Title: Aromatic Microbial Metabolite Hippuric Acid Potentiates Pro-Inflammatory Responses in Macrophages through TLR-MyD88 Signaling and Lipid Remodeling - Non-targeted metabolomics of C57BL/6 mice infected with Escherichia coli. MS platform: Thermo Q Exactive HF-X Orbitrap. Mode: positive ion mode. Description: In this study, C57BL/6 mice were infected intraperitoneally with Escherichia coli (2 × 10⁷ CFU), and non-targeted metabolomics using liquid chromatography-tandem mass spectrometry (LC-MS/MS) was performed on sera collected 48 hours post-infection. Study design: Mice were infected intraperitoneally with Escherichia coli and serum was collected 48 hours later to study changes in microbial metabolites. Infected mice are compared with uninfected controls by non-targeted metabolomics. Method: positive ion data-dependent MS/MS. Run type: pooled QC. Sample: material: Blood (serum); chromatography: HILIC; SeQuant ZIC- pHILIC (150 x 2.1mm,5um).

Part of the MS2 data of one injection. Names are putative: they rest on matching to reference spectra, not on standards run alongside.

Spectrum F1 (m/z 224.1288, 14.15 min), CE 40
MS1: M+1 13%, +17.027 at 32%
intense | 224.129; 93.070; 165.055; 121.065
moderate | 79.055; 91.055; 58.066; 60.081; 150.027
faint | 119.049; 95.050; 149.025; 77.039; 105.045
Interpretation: Composition C12H18NO3+; not identified further.
Chance of each structure for C12H18NO3 [M]+: tyrosine betaine, C[N+](C)(C)C(Cc1ccc(O)cc1)C(=O)O 0.10; C[N+](C)(C)CC(OC(=O)O)c1ccccc1 (in silico) 0.05; not listed 0.85
Peaks: 58.066 = C3H8N+; 60.081 = C3H10N+; 79.055 = C6H7+; 91.055 = C7H7+; 93.070 = C7H9+; 95.050 = C6H7O+; 119.049 = C8H7O+; 121.065 = C8H9O+; 165.055 = C9H9O3+ (loss of C3H9N); 224.129 = precursor

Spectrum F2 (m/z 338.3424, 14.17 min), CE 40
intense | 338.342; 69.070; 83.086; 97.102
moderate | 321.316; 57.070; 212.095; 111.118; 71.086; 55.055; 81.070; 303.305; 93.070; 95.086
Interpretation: Composition C22H44NO+; not identified further.
Peaks: 55.055 = C4H7+; 57.070 = C4H9+; 69.070 = C5H9+; 71.086 = C5H11+; 81.070 = C6H9+; 83.086 = C6H11+; 93.070 = C7H9+; 95.086 = C7H11+; 97.102 = C7H13+; 111.118 = C8H15+; 303.305 = C22H39+ (loss of H2O + NH3); 321.316 = C22H41O+ (loss of NH3); 338.342 = precursor

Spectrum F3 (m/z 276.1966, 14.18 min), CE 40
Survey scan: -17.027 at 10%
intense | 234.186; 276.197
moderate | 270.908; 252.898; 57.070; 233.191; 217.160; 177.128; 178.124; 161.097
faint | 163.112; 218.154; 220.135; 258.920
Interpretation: Composition C17H26NO2+; not identified further.
Chance of each structure for C17H25NO2 [M+H]+: CC(C)(C)c1cc(C2CC(=O)N2)cc(C(C)(C)C)c1O (in silico) 0.10; 3-(3,5-ditert-butyl-2-hydroxyphenyl)prop-2-enamide, CC(C)(C)c1cc(C=CC(N)=O)c(O)c(C(C)(C)C)c1 0.03; not listed 0.87
Peaks: 57.070 = C4H9+; 161.097 = C11H13O+; 163.112 = C11H15O+; 177.128 = C12H17O+ (loss of C5H9NO); 178.124 = C11H16NO+ (loss of C6H10O); 217.160 = C15H21O+ (loss of C2H5NO); 218.154 = C14H20NO+ (loss of C3H6O); 233.191 = C16H25O+ (loss of HNCO); 234.186 = C15H24NO+ (loss of C2H2O); 276.197 = precursor

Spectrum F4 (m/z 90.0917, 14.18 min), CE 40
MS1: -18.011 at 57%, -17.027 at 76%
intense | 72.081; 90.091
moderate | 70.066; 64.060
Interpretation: Composition C4H12NO+; not identified further. Possibly formed in the source.
Peaks: 72.081 = C4H10N+ (loss of H2O); 90.091 = precursor

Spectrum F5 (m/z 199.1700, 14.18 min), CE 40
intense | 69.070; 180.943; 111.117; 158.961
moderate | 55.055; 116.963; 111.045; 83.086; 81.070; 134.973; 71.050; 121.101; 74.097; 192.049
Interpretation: Composition C12H23O2+; not identified further.
Peaks: 55.055 = C4H7+; 69.070 = C5H9+; 71.050 = C4H7O+; 81.070 = C6H9+; 83.086 = C6H11+; 111.117 = C8H15+ (loss of C4H8O2); 121.101 = C9H13+ (loss of C3H10O2)

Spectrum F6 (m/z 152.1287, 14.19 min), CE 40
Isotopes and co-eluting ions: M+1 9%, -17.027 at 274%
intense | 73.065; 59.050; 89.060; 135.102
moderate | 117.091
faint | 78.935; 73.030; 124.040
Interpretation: C6H18NO3+; most likely C6H14O3 as [M+NH4]+. No structure assigned. Likely class: Organooxygen compounds.
Chance of each structure for C6H14O3 [M+NH4]+: 2-(2-Ethoxyethoxy)ethanol, CCOCCOCCO 0.60; not listed 0.40
Peaks: 59.050 = C3H7O+ (loss of C3H11NO2); 73.065 = C4H9O+ (loss of C2H9NO2); 89.060 = C4H9O2+ (loss of C2H9NO); 117.091 = C6H13O2+ (loss of H2O + NH3); 135.102 = C6H15O3+ (loss of NH3)

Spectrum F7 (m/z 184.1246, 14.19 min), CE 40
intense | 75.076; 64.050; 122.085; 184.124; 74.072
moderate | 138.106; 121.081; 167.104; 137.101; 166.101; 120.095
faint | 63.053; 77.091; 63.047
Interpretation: No annotation.

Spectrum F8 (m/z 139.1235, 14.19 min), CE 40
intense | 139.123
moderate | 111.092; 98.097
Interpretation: Composition C8H15N2+; not identified further.
Peaks: 98.097 = C6H12N+ (loss of C2H3N); 111.092 = C6H11N2+ (loss of C2H4); 139.123 = precursor

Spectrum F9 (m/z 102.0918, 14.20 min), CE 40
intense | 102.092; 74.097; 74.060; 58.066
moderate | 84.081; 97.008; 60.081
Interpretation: Composition C5H12NO+; not identified further.
Peaks: 58.066 = C3H8N+ (loss of C2H4O); 60.081 = C3H10N+ (loss of C2H2O); 74.060 = C3H8NO+ (loss of C2H4); 74.097 = C4H12N+ (loss of CO); 84.081 = C5H10N+ (loss of H2O); 102.092 = precursor

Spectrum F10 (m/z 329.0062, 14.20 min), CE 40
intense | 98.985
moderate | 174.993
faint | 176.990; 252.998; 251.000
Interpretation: Unknown.

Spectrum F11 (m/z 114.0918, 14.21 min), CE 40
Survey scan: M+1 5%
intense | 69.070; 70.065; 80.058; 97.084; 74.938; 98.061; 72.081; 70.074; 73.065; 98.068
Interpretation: Composition C6H12NO+; not identified further.
Peaks: 69.070 = C5H9+ (loss of CH3NO); 70.065 = C4H8N+ (loss of C2H4O); 72.081 = C4H10N+ (loss of C2H2O); 73.065 = C4H9O+ (loss of C2H3N); 98.061 = C5H8NO+ (loss of CH4)

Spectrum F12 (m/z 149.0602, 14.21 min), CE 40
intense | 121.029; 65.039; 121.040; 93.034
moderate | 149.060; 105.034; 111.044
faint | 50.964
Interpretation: Composition C9H9O2+; not identified further.
Chance of each structure for C9H10O3 [M+H-H2O]+: Ethyl salicylate, CCOC(=O)c1ccccc1O 0.20; 2-Ethoxybenzoic acid, CCOc1ccccc1C(=O)O 0.03; not listed 0.77
Peaks: 65.039 = C5H5+ (loss of C4H4O2); 93.034 = C6H5O+ (loss of C3H4O); 105.034 = C7H5O+ (loss of C2H4O); 111.044 = C6H7O2+ (loss of C3H2); 121.029 = C7H5O2+ (loss of C2H4); 149.060 = precursor

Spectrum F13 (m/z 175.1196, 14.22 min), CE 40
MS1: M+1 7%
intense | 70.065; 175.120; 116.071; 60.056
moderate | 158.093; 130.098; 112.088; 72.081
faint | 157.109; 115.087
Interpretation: [M+H]+ of Arginine (C6H14N4O2); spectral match. N=C(N)NCCCC(N)C(=O)O.
Peaks: 70.065 = C4H8N+; 72.081 = C4H10N+; 112.088 = C5H10N3+ (loss of CH5NO2); 115.087 = C5H11N2O+ (loss of CH4N2O); 116.071 = C5H10NO2+ (*CCCC(N)C(=O)O); 130.098 = C5H12N3O+ (loss of CH3NO); 157.109 = C6H13N4O+ (loss of H2O); 158.093 = C6H12N3O2+ (loss of NH3); 175.120 = precursor

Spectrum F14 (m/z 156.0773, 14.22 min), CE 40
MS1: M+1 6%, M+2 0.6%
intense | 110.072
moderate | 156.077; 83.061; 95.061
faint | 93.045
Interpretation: Level 2: histidine | C6H9N3O2 | [M+H]+ | NC(Cc1cnc[nH]1)C(=O)O.
Peaks: 83.061 = C4H7N2+ (*Cc1cnc[nH]1); 93.045 = C5H5N2+ (loss of CH5NO2); 95.061 = C5H7N2+ (loss of CH3NO2); 110.072 = C5H8N3+ histidine immonium; 156.077 = precursor

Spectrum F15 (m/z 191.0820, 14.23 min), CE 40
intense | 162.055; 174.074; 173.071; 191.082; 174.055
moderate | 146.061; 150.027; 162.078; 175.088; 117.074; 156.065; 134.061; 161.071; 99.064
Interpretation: Composition C10H11N2O2+; not identified further.
Peaks: 134.061 = C8H8NO+ (loss of C2H3NO); 146.061 = C9H8NO+ (loss of CH3NO); 161.071 = C9H9N2O+ (loss of CH2O); 162.055 = C9H8NO2+ (loss of CH3N); 173.071 = C10H9N2O+ (loss of H2O); 174.055 = C10H8NO2+ (loss of NH3); 191.082 = precursor

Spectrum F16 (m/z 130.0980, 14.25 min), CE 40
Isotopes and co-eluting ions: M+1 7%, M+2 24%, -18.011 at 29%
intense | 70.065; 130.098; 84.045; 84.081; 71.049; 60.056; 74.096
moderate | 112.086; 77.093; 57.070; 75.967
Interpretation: Composition C5H12N3O+; not identified further. Possibly formed in the source.
Peaks: 57.070 = C4H9+ (loss of CH3N3O); 70.065 = C4H8N+ (loss of CH4N2O); 71.049 = C4H7O+ (loss of CH5N3); 74.096 = C4H12N+ (loss of CN2O); 84.045 = C4H6NO+ (loss of CH6N2); 130.098 = precursor

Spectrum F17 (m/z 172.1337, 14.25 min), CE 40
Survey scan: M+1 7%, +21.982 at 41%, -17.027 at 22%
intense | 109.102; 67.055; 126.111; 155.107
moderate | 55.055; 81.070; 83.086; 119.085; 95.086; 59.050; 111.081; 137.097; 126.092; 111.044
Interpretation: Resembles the [M+H]+ spectrum of FA 9:2 (m/z 155.1067); the precursor differs by +H3N. Ion formula C9H18NO2+. The scaffold is a hypothesis.
Peaks: 55.055 = C4H7+; 59.050 = C3H7O+; 67.055 = C5H7+; 81.070 = C6H9+ (loss of C3H9NO2); 83.086 = C6H11+ (loss of C3H7NO2); 95.086 = C7H11+ (loss of C2H7NO2); 109.102 = C8H13+ (loss of CH5NO2); 111.081 = C7H11O+ (loss of C2H7NO); 119.085 = C9H11+ (loss of 2 H2O + NH3); 126.092 = C7H12NO+ (loss of C2H6O); 137.097 = C9H13O+ (loss of H2O + NH3); 155.107 = C9H15O2+ (loss of NH3)

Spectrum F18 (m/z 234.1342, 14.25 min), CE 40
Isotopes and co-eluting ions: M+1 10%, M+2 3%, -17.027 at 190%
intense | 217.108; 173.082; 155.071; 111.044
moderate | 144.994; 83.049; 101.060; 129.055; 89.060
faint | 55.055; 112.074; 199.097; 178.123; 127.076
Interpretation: Composition C10H20NO5+; not identified further.
Peaks: 55.055 = C4H7+; 83.049 = C5H7O+; 89.060 = C4H9O2+; 101.060 = C5H9O2+; 111.044 = C6H7O2+; 129.055 = C6H9O3+; 155.071 = C8H11O3+ (loss of C2H9NO2); 173.082 = C8H13O4+ (loss of C2H7NO); 217.108 = C10H17O5+ (loss of NH3)

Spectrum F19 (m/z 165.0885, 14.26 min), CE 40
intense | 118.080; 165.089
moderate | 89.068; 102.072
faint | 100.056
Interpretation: No confident match or formula.

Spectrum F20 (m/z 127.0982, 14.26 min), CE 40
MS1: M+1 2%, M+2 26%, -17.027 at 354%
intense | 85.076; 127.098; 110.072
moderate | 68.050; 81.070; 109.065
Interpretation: C5H11N4+; most likely C5H10N4 as [M+H]+. No structure assigned.
Chance of each structure for C5H10N4 [M+H]+: 2-(3-cyanopropyl)guanidine, N#CCCCN=C(N)N 0.49; 5,6-dihydro-1H-pyridazine-2-carboximidamide, N=C(N)N1C=CCCN1 0.04; not listed 0.47
Peaks: 68.050 = C4H6N+ (loss of CH5N3); 85.076 = C4H9N2+ (loss of CH2N2); 110.072 = C5H8N3+ (loss of NH3); 127.098 = precursor

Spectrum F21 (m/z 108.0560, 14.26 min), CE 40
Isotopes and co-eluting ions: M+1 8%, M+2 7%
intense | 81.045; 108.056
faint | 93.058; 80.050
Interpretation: C5H6N3+; most likely C5H5N3 as [M+H]+. No structure assigned.
Chance of each structure for C5H5N3 [M+H]+: 2-(1H-imidazol-5-yl)acetonitrile, N#CCc1cnc[nH]1 0.18; not listed 0.82
Peaks: 81.045 = C4H5N2+ (loss of HCN); 108.056 = precursor

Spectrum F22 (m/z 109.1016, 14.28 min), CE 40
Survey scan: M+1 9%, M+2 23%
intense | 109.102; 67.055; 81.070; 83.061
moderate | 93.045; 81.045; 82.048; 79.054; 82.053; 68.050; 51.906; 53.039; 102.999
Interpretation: Composition C8H13+; not identified further.
Peaks: 53.039 = C4H5+ (loss of C4H8); 67.055 = C5H7+ (loss of C3H6); 79.054 = C6H7+ (loss of C2H6); 81.070 = C6H9+ (loss of C2H4); 109.102 = precursor

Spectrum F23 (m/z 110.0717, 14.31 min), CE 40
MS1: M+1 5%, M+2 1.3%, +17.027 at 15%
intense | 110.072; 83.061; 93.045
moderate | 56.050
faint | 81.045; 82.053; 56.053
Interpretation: Composition C5H8N3+; not identified further.
Peaks: 56.050 = C3H6N+ (loss of C2H2N2); 81.045 = C4H5N2+ (loss of CH3N); 83.061 = C4H7N2+ (loss of HCN); 93.045 = C5H5N2+ (loss of NH3); 110.072 = precursor

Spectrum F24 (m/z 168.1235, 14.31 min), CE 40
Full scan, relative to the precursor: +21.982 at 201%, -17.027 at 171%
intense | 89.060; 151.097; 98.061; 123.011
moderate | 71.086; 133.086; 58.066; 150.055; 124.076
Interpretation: Composition C6H18NO4+; not identified further.
Peaks: 71.086 = C5H11+ (loss of CH7NO4); 89.060 = C4H9O2+ (loss of C2H9NO2); 133.086 = C6H13O3+ (loss of H2O + NH3); 151.097 = C6H15O4+ (loss of NH3)

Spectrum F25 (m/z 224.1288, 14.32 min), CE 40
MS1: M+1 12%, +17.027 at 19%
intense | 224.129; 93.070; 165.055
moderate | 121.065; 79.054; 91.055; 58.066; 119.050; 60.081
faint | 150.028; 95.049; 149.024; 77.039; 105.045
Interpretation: Composition C12H18NO3+; not identified further.
Chance of each structure for C12H18NO3 [M]+: tyrosine betaine, C[N+](C)(C)C(Cc1ccc(O)cc1)C(=O)O 0.10; C[N+](C)(C)CC(OC(=O)O)c1ccccc1 (in silico) 0.05; not listed 0.85
Peaks: 58.066 = C3H8N+; 60.081 = C3H10N+; 79.054 = C6H7+; 91.055 = C7H7+; 93.070 = C7H9+; 95.049 = C6H7O+; 119.050 = C8H7O+; 121.065 = C8H9O+; 165.055 = C9H9O3+ (loss of C3H9N); 224.129 = precursor

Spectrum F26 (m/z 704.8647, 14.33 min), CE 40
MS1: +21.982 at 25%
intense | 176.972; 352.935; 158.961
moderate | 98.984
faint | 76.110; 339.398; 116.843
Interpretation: Unassigned.

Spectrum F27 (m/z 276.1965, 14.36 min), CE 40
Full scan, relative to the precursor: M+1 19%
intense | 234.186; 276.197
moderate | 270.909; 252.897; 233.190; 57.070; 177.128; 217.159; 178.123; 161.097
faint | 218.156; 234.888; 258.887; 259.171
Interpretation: Composition C17H26NO2+; not identified further.
Chance of each structure for C17H25NO2 [M+H]+: CC(C)(C)c1cc(C2CC(=O)N2)cc(C(C)(C)C)c1O (in silico) 0.10; 3-(3,5-ditert-butyl-2-hydroxyphenyl)prop-2-enamide, CC(C)(C)c1cc(C=CC(N)=O)c(O)c(C(C)(C)C)c1 0.03; not listed 0.87
Peaks: 57.070 = C4H9+; 161.097 = C11H13O+; 177.128 = C12H17O+ (loss of C5H9NO); 178.123 = C11H16NO+ (loss of C6H10O); 217.159 = C15H21O+ (loss of C2H5NO); 233.190 = C16H25O+ (loss of HNCO); 234.186 = C15H24NO+ (loss of C2H2O); 276.197 = precursor

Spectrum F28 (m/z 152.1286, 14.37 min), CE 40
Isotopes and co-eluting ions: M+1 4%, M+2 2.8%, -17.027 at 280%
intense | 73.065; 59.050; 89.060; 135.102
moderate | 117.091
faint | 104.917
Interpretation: C6H18NO3+; most likely C6H14O3 as [M+NH4]+. No structure assigned.
Chance of each structure for C6H14O3 [M+NH4]+: 2-(2-Ethoxyethoxy)ethanol, CCOCCOCCO 0.60; not listed 0.40
Peaks: 59.050 = C3H7O+ (loss of C3H11NO2); 73.065 = C4H9O+ (loss of C2H9NO2); 89.060 = C4H9O2+ (loss of C2H9NO); 117.091 = C6H13O2+ (loss of H2O + NH3); 135.102 = C6H15O3+ (loss of NH3)

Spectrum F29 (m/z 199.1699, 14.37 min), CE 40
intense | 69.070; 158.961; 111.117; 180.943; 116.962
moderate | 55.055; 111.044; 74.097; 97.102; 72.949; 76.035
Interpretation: Composition C12H23O2+; not identified further.
Peaks: 55.055 = C4H7+; 69.070 = C5H9+; 97.102 = C7H13+; 111.117 = C8H15+ (loss of C4H8O2)

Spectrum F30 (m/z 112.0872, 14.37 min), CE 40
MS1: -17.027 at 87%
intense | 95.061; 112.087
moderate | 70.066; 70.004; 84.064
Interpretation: Composition C5H10N3+; not identified further. Possibly formed in the source.
Peaks: 70.066 = C4H8N+ (loss of CH2N2); 95.061 = C5H7N2+ (loss of NH3); 112.087 = precursor
